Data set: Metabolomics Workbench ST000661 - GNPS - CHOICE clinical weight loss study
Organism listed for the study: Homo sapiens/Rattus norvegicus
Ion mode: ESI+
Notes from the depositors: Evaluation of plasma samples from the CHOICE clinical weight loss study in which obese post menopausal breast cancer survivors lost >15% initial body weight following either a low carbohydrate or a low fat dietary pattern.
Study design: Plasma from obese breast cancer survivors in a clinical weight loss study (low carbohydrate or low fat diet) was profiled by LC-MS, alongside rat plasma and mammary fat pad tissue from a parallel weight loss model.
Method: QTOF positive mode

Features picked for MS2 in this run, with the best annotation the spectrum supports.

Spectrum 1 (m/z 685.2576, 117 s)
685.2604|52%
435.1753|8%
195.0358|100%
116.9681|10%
Formula only (level 4): C36H39F3N2O6S, [M+H]+.

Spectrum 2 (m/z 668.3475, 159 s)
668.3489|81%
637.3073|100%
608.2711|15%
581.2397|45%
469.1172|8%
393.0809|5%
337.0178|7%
Formula only (level 4): C36H42FN9O3, [M+H]+.

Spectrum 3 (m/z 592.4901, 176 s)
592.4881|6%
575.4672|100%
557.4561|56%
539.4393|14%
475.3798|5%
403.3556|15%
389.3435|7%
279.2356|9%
C36H66NO5+; most likely C36H62O5 as [M+NH4]+. No structure assigned. (p = 0.92)

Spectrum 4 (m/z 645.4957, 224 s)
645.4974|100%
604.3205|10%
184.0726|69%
Fragments are those of a sphingomyelin. Mass fits SM 30:2;O2, C35H69N2O6P, as [M+H]+.

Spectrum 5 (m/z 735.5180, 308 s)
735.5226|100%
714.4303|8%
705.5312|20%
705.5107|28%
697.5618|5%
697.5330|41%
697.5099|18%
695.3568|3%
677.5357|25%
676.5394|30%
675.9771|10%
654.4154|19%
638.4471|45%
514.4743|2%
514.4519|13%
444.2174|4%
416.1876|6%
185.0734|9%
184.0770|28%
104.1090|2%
Unknown.

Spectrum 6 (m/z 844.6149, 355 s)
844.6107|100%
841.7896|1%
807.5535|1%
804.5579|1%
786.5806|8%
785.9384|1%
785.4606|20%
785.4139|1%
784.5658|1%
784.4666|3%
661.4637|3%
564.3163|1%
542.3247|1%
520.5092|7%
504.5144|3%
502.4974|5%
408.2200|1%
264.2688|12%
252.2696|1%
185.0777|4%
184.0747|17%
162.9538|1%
[M+H]+ of PC O-42:8, C50H86NO7P (rule-based lipid annotation). Only the total of carbons and double bonds is known.

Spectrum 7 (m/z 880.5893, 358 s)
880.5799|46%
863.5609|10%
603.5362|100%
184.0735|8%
Fragments are those of a phosphatidylinositol. Mass fits PI 36:2, C45H83O13P, as [M+NH4]+.

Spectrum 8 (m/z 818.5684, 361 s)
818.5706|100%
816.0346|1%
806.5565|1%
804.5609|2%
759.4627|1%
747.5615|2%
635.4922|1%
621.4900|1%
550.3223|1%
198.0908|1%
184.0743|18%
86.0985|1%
Ion formula C47H81NO8P+; adduct and structure open. Class: Glycerophospholipids. (p = 0.94)

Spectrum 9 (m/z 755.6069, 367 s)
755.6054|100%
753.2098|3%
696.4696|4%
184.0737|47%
Lipid SM 38:3;O2 (C43H83N2O6P, [M+H]+); chains and positions are not fixed. (p = 0.94)

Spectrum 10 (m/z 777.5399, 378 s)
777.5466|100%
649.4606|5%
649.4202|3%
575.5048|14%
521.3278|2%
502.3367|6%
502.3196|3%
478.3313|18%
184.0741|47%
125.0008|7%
Unassigned.

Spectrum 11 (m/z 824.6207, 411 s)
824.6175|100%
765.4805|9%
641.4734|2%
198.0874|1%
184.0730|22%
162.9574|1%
Unassigned.

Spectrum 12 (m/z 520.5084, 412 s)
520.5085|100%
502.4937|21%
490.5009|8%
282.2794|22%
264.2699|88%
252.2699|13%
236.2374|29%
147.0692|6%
Level 3: Cer 34:1;O2 | C34H67NO3 | [M+H-H2O]+.

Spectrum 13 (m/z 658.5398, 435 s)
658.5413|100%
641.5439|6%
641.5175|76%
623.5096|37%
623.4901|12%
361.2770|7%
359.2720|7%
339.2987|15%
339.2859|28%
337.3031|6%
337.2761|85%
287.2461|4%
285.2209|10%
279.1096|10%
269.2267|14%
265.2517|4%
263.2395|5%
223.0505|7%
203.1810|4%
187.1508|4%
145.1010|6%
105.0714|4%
Ion formula C41H72NO5+; adduct and structure open. Class: Glycerolipids. (p = 1.00)

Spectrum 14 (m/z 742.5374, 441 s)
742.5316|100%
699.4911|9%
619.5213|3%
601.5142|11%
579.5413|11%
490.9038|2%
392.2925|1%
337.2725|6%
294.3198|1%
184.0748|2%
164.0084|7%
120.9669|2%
Ion formula C39H78NNaO8P+; adduct and structure open. Class: Glycerophospholipids. (p = 0.97)

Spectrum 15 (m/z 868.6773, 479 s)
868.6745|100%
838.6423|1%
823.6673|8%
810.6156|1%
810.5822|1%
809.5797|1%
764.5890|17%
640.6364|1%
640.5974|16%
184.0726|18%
Lipid: PC 42:3 (C50H94NO8P, [M+H]+).

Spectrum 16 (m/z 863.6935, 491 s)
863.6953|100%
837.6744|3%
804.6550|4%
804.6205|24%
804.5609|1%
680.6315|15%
Lipid SM 44:2;O2 (C49H97N2O6P, [M+Na]+); chains and positions are not fixed. (p = 0.96)

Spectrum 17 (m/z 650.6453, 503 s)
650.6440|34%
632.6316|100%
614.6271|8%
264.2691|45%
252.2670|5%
[M+H]+ of C42H83NO3. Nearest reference: Cer 18:1;O2/24:0; the fit is partial. Compound class: ceramide.

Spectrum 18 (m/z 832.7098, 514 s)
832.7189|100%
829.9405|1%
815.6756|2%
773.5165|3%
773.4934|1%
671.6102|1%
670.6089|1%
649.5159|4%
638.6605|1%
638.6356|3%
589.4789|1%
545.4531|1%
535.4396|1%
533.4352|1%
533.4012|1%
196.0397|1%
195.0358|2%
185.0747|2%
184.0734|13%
[M+H]+ of PC O-40:0, C48H98NO7P (rule-based lipid annotation).

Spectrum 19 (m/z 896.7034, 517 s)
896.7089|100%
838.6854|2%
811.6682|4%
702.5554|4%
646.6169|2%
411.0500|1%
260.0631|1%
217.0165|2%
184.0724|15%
[M+H]+ of PC 44:3, C52H98NO8P (rule-based lipid annotation).

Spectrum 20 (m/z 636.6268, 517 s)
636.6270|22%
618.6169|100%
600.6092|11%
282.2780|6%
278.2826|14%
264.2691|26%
C41H82NO3+; most likely C41H81NO3 as [M+H]+. No structure assigned. Class: Sphingolipids. (p = 0.99)

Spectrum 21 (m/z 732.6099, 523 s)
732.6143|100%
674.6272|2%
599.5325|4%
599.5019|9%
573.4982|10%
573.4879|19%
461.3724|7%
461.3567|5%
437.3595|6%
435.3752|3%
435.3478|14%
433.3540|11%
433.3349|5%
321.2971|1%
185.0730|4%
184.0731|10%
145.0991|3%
Formula only (level 4): ion C45H82NO6+; adduct uncertain.

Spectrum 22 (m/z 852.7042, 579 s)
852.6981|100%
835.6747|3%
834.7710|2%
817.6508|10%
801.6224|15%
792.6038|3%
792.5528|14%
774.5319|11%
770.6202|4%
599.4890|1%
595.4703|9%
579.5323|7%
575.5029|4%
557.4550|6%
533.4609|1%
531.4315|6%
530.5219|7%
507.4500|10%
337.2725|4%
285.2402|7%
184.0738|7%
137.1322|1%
Precursor ion composition C54H94NO6+; no structure assigned.

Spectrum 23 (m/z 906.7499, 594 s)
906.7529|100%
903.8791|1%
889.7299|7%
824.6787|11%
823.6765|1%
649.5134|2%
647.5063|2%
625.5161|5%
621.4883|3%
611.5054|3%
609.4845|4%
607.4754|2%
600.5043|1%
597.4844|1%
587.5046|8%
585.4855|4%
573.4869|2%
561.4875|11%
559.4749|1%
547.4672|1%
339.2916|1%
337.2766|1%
Ion formula C58H100NO6+; adduct and structure open. Class: Glycerolipids. (p = 0.99)

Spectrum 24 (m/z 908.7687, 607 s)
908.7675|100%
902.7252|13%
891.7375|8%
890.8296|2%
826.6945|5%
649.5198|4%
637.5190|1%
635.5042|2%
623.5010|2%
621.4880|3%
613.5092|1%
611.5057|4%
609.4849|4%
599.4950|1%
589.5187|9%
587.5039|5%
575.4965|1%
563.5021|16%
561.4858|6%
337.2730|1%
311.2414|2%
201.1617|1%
Ion formula C58H102NO6+; adduct and structure open. Class: Glycerolipids. (p = 0.98)

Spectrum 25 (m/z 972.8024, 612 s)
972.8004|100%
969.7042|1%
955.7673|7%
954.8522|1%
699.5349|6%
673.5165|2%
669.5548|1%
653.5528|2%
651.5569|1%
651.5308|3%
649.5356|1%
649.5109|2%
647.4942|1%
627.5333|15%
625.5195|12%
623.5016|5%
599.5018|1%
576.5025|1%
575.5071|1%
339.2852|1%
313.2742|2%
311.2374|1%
Ion formula C63H106NO6+; adduct and structure open. Class: Glycerolipids. (p = 0.99)

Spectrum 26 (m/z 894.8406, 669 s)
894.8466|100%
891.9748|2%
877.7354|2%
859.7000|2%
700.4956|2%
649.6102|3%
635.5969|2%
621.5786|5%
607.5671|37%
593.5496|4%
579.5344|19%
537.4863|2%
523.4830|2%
C56H112NO6+; most likely C56H108O6 as [M+NH4]+. No structure assigned. Class: Glycerolipids. (p = 0.97)
